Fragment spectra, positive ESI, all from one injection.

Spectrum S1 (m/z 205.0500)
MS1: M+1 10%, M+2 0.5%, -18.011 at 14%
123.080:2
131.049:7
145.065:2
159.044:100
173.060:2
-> The ion is C11H9O4+. (p = 1.00). Eluted at 216 s. Energy setting: 30.
Peaks:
m/z 131.049 C9H7O+ loss of C2H2O3
m/z 159.044 C10H7O2+ loss of CH2O2

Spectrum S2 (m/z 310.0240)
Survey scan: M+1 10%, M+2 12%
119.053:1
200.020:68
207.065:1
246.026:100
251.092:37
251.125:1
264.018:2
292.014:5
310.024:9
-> C10H16NO4S3+; most likely C10H15NO4S3 as [M+H]+. No structure assigned. (p = 0.91). Eluted at 146 s. Energy setting: 30.
Peaks:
m/z 200.020 C8H10NOS2+
m/z 246.026 C9H12NO3S2+ loss of CH4OS
m/z 292.014 C10H14NO3S3+ loss of H2O
m/z 310.024 C10H16NO4S3+ (precursor)

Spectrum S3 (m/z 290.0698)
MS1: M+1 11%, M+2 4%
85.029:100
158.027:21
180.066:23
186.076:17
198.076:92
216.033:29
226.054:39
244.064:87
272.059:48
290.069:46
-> C11H16NO6S+; most likely C11H15NO6S as [M+H]+. No structure assigned. Likely class: Carboxylic acids and derivatives. (p = 0.88). Eluted at 140 s. Energy setting: 30.
Peaks:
m/z 85.029 C4H5O2+
m/z 158.027 C6H8NO2S+
m/z 180.066 C9H10NO3+
m/z 186.076 C8H12NO4+
m/z 198.076 C9H12NO4+ loss of C2H4O2S
m/z 216.033 C8H10NO4S+ loss of C3H6O2
m/z 226.054 C10H12NO3S+ loss of CH2O2 + H2O
m/z 244.064 C10H14NO4S+ loss of CH2O2
m/z 272.059 C11H14NO5S+ loss of H2O
m/z 290.069 C11H16NO6S+ (precursor)

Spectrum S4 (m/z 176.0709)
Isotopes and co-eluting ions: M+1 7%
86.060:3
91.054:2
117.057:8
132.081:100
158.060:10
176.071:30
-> The ion is C10H10NO2+. Likely class: Indoles and derivatives. (p = 1.00). Eluted at 140 s. Energy setting: 30.
Peaks:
m/z 132.081 C9H10N+ loss of CO2
m/z 158.060 C10H8NO+ loss of H2O
m/z 176.071 C10H10NO2+ (precursor)

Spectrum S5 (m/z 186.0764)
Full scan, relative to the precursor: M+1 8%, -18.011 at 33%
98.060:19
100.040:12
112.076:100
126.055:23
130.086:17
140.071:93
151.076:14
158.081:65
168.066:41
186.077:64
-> The ion is C8H12NO4+. (p = 0.99). Eluted at 139 s. Energy setting: 30.
Peaks:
m/z 98.060 C5H8NO+ loss of C3H4O3
m/z 100.040 C4H6NO2+ loss of C4H6O2
m/z 112.076 C6H10NO+ loss of C2H2O3
m/z 126.055 C6H8NO2+ loss of C2H4O2
m/z 130.086 C6H12NO2+ loss of C2O2
m/z 140.071 C7H10NO2+ loss of CH2O2
m/z 158.081 C7H12NO3+ loss of CO
m/z 168.066 C8H10NO3+ loss of H2O
m/z 186.077 C8H12NO4+ (precursor)

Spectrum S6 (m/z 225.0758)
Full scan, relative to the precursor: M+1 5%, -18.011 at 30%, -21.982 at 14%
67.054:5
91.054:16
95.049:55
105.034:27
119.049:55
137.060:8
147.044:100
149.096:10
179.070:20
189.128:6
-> C11H13O5+; most likely C11H12O5 as [M+H]+. No structure assigned. (p = 0.80). Eluted at 119 s. Energy setting: 30.
Peaks:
m/z 67.054 C5H7+
m/z 91.054 C7H7+
m/z 95.049 C6H7O+
m/z 105.034 C7H5O+
m/z 119.049 C8H7O+
m/z 137.060 C8H9O2+ loss of C3H4O3
m/z 147.044 C9H7O2+ loss of C2H6O3
m/z 179.070 C10H11O3+ loss of CH2O2

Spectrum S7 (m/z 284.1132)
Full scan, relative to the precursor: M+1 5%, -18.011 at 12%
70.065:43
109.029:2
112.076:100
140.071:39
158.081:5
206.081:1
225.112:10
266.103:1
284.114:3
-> The ion is C13H18NO6+. Likely class: Carboxylic acids and derivatives. (p = 0.98). Eluted at 154 s. Energy setting: 30.
Peaks:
m/z 70.065 C4H8N+
m/z 112.076 C6H10NO+
m/z 140.071 C7H10NO2+
m/z 158.081 C7H12NO3+
m/z 225.112 C12H17O4+ loss of CHNO2
m/z 284.114 C13H18NO6+ (precursor)

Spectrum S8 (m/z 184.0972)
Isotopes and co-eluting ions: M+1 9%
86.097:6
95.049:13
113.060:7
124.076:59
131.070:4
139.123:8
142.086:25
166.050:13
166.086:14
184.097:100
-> The ion is C9H14NO3+. (p = 1.00). Eluted at 197 s. Energy setting: 30.
Peaks:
m/z 86.097 C5H12N+ loss of C4H2O3
m/z 95.049 C6H7O+ loss of C3H7NO2
m/z 113.060 C6H9O2+ loss of C3H5NO
m/z 124.076 C7H10NO+ loss of C2H4O2
m/z 131.070 C6H11O3+ loss of C3H3N
m/z 142.086 C7H12NO2+ loss of C2H2O
m/z 166.086 C9H12NO2+ loss of H2O
m/z 184.097 C9H14NO3+ (precursor)

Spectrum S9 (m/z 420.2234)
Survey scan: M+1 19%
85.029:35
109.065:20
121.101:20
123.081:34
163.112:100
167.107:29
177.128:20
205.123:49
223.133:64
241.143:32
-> The ion is C19H34NO9+. (p = 1.00). Eluted at 219 s. Energy setting: 30.
Peaks:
m/z 85.029 C4H5O2+
m/z 109.065 C7H9O+
m/z 121.101 C9H13+
m/z 123.081 C8H11O+
m/z 163.112 C11H15O+
m/z 167.107 C10H15O2+
m/z 177.128 C12H17O+
m/z 205.123 C13H17O2+
m/z 223.133 C13H19O3+
m/z 241.143 C13H21O4+

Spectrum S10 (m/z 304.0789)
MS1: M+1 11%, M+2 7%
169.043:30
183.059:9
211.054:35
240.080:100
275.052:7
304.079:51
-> Formula C11H17N3O3S2 ([M+H]+), rings plus double bonds: 5. No structure assigned. Eluted at 102 s. Energy setting: 30.
Peaks:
m/z 169.043 C7H9N2OS+
m/z 183.059 C8H11N2OS+
m/z 211.054 C9H11N2O2S+ loss of C2H7NOS
m/z 240.080 C10H14N3O2S+ loss of CH4OS
m/z 275.052 C10H15N2O3S2+ loss of CH3N
m/z 304.079 C11H18N3O3S2+ (precursor)

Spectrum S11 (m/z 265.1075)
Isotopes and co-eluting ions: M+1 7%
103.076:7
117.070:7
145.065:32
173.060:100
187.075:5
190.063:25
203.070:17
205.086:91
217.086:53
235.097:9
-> The ion is C14H17O5+. (p = 1.00). Eluted at 170 s. Energy setting: 30.
Peaks:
m/z 103.076 C5H11O2+
m/z 117.070 C9H9+
m/z 145.065 C10H9O+
m/z 173.060 C11H9O2+ loss of C3H8O3
m/z 187.075 C12H11O2+ loss of C2H6O3
m/z 190.063 C11H10O3+•
m/z 203.070 C12H11O3+ loss of C2H6O2
m/z 205.086 C12H13O3+ loss of C2H4O2
m/z 217.086 C13H13O3+ loss of CH4O2
m/z 235.097 C13H15O4+ loss of CH2O

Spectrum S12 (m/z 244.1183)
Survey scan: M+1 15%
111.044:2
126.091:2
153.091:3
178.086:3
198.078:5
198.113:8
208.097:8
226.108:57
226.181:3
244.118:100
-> The ion is C11H18NO5+. (p = 1.00). Eluted at 102 s. Energy setting: 30.
Peaks:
m/z 153.091 C9H13O2+ loss of C2H5NO3
m/z 178.086 C10H12NO2+ loss of CH6O3
m/z 198.113 C10H16NO3+ loss of CH2O2
m/z 208.097 C11H14NO3+ loss of 2 H2O
m/z 226.108 C11H16NO4+ loss of H2O
m/z 244.118 C11H18NO5+ (precursor)

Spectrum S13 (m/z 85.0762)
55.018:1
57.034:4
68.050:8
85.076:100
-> C4H9N2+; most likely C4H8N2 as [M+H]+. No structure assigned. (p = 0.98). Eluted at 199 s. Energy setting: 30.
Peaks:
m/z 68.050 C4H6N+ loss of NH3
m/z 85.076 C4H9N2+ (precursor)

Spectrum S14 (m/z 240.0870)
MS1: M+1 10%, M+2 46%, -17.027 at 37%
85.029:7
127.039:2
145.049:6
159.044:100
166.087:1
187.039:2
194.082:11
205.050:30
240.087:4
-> The ion is C11H14NO5+. (p = 1.00). Eluted at 215 s. Energy setting: 30.
Chance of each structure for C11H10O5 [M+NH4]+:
2-Succinylbenzoate, O=C(O)CCC(=O)c1ccccc1C(=O)O 0.41
none of these 0.59
Peaks:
m/z 85.029 C4H5O2+
m/z 145.049 C6H9O4+ loss of C5H5NO
m/z 159.044 C10H7O2+ loss of CH7NO3
m/z 194.082 C10H12NO3+ loss of CH2O2
m/z 205.050 C11H9O4+ loss of H2O + NH3
m/z 240.087 C11H14NO5+ (precursor)

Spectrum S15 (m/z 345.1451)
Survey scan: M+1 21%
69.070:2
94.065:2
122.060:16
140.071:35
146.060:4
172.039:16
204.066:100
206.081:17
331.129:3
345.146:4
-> Formula C18H20N2O5 ([M+H]+), rings plus double bonds: 10. No structure assigned. Eluted at 134 s. Energy setting: 30.
Peaks:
m/z 122.060 C7H8NO+
m/z 140.071 C7H10NO2+
m/z 172.039 C10H6NO2+
m/z 204.066 C11H10NO3+
m/z 206.081 C11H12NO3+
m/z 345.146 C18H21N2O5+ (precursor)

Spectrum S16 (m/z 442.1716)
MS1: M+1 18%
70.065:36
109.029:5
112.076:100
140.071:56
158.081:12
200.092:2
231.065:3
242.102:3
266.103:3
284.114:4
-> The ion is C20H28NO10+. Likely class: Carboxylic acids and derivatives. (p = 0.96). Eluted at 153 s. Energy setting: 30.
Peaks:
m/z 70.065 C4H8N+
m/z 109.029 C6H5O2+
m/z 112.076 C6H10NO+
m/z 140.071 C7H10NO2+
m/z 158.081 C7H12NO3+
m/z 284.114 C13H18NO6+

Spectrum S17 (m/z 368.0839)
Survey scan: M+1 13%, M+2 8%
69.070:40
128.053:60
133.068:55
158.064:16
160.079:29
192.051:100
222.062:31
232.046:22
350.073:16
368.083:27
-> Best ion formula, uncertain: C13H22NO7S2+. (p = 0.81). Eluted at 140 s. Energy setting: 30.
Peaks:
m/z 69.070 C5H9+
m/z 128.053 C6H10NS+
m/z 133.068 C6H13OS+
m/z 158.064 C7H12NOS+
m/z 160.079 C7H14NOS+
m/z 192.051 C7H14NOS2+
m/z 222.062 C8H16NO2S2+
m/z 350.073 C13H20NO6S2+ loss of H2O
m/z 368.083 C13H22NO7S2+ (precursor)

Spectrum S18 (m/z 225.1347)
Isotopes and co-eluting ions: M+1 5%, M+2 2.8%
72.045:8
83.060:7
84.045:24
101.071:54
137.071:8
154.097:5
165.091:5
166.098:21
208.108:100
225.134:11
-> The ion is C10H17N4O2+. (p = 0.94). Eluted at 104 s. Energy setting: 30.
Peaks:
m/z 72.045 C3H6NO+
m/z 83.060 C4H7N2+
m/z 84.045 C4H6NO+
m/z 101.071 C4H9N2O+
m/z 137.071 C7H9N2O+ loss of C3H8N2O
m/z 154.097 C7H12N3O+ loss of C3H5NO
m/z 166.098 C8H12N3O+ loss of C2H5NO
m/z 208.108 C10H14N3O2+ loss of NH3
m/z 225.134 C10H17N4O2+ (precursor)

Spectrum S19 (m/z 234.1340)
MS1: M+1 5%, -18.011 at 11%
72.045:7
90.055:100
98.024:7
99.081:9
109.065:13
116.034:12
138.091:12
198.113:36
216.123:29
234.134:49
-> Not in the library, but it fragments like pantothenic acid (CC(C)(CO)C(O)C(=O)NCCC(=O)O) offset by +14.0157 = +CH2. So [M+H]+ of C10H19NO5. Treat the relationship as a lead only. Eluted at 153 s. Energy setting: 30.
Peaks:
m/z 72.045 C3H6NO+
m/z 90.055 C3H8NO2+
m/z 98.024 C4H4NO2+
m/z 99.081 C6H11O+
m/z 109.065 C7H9O+
m/z 116.034 C4H6NO3+
m/z 138.091 C8H12NO+ loss of C2H8O4
m/z 198.113 C10H16NO3+ loss of 2 H2O
m/z 216.123 C10H18NO4+ loss of H2O
m/z 234.134 C10H20NO5+ (precursor)

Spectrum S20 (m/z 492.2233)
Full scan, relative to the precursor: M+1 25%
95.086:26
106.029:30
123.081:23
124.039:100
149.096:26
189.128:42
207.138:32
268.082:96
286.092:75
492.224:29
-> The ion is C25H34NO9+. (p = 0.94). Eluted at 103 s. Energy setting: 30.
Peaks:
m/z 95.086 C7H11+
m/z 106.029 C6H4NO+
m/z 123.081 C8H11O+
m/z 124.039 C6H6NO2+
m/z 149.096 C10H13O+
m/z 189.128 C13H17O+
m/z 207.138 C13H19O2+
m/z 268.082 C12H14NO6+
m/z 286.092 C12H16NO7+
m/z 492.224 C25H34NO9+ (precursor)

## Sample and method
Source: Arabidopsis thaliana
MS platform: Thermo Q Exactive HF hybrid Orbitrap
Method: HILIC amide, positive mode
Material: plant tissue
Study: Arabidopsis Nit1 knockout metabolomics
Accession: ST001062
